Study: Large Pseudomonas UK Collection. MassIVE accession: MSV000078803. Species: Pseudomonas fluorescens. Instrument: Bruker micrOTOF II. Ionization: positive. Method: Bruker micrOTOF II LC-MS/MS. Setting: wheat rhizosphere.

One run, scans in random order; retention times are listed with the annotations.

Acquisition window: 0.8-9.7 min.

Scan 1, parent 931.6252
strong (>30%): 412.2861 [C26H38NO3+] 430.2954 [C26H40NO4+]
medium (5-30%): 319.2428 [C24H31+] 337.2531 [C24H33O+] 413.2871 431.2966 448.3053 [C26H42NO5+] 449.3108 466.3170 [C26H44NO6+] 467.3190
weak (<5%): 338.2567
Scan 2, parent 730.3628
strong (>30%): 244.1640 730.3610 [C35H52N7O8S+ (precursor)]
medium (5-30%): 217.1299 [C8H17N4O3+] 245.1606 [C10H21N4O3+] 340.1348 [C16H18N7S+] 488.2856
weak (<5%): 226.1518 [C6H20N5O4+] 243.0798 257.0943 341.1374 391.2359 459.2070 [C23H31N4O4S+] 487.1980 [C19H31N6O7S+] 489.2892
Scan 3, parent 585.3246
strong (>30%): 344.1819 [C15H26N3O6+]
medium (5-30%): 199.1024 226.1168 227.1005 229.1163 [C8H15N5O3+•] 242.1496 [C11H20N3O3+] 325.1888 339.2020 345.1842 371.1955 486.2554 [C21H36N5O8+ (loss of C5H9NO)] 487.2589 585.3224 [C26H45N6O9+ (precursor)]
weak (<5%): 197.1214 326.1744 438.2736 469.2272 [C21H33N4O8+ (loss of C5H12N2O)] 472.2476
Scan 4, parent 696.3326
strong (>30%): 696.3324 [C32H47N7NaO9+ (precursor)]
medium (5-30%): 425.2160 471.2157 568.2721 569.2740 651.3101 [C31H44N6NaO8+ (loss of CH3NO)] 679.3038 [C32H44N6NaO9+ (loss of NH3)]
weak (<5%): 312.1915 472.2202 570.2804 652.3101
Scan 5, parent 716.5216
strong (>30%): 575.5024 [C37H67O4+ (loss of C2H8NO4P)] 576.5051
medium (5-30%): 280.2597 577.5071

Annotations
1 (931.6252): Ion formula C52H87N2O12+; adduct and structure open. Likely class: Steroids and steroid derivatives. RT 83 s.
Candidates for C26H43NO6 [2M+H]+, with the chance of each: glycocholic acid, CC(CCC(=O)NCC(=O)O)C1CCC2C3C(O)CC4CC(O)CCC4(C)C3CC(O)C12C: 30%; something else: 70%
2 (730.3628): Ion C35H52N7O8S+, likely [M+H]+ of C35H51N7O8S; structure open. RT 75 s.
Candidates for C35H51N7O8S [M+H]+, with the chance of each: CSCCC(NC(=O)C1CCC(=O)N1)C(=O)N1CCCC1C(=O)NC(Cc1ccccc1)C(=O)N1CCCC1C(=O)NC(CCCCN)C(=O)O (in silico): 23%; something else: 77%
3 (585.3246): Ion C26H45N6O9+, likely [M+H]+ of C26H44N6O9; structure open. Estimated probability 0.95. RT 68 s.
4 (696.3326): Ion C32H47N7NaO9+, likely [M+Na]+ of C32H47N7O9; structure open. Estimated probability 0.96. RT 65 s.
Candidates for C32H47N7O9 [M+Na]+, with the chance of each: CC(N)C(=O)NC(C(=O)N1CCCC1C(=O)NC(Cc1ccc(O)cc1)C(=O)N1CCCC1C(=O)NC(CCC(N)=O)C(=O)O)C(C)C: 44%; something else: 56%
5 (716.5216): Ion formula C39H75NO8P+; adduct and structure open. Likely class: Glycerophospholipids. RT 261 s.
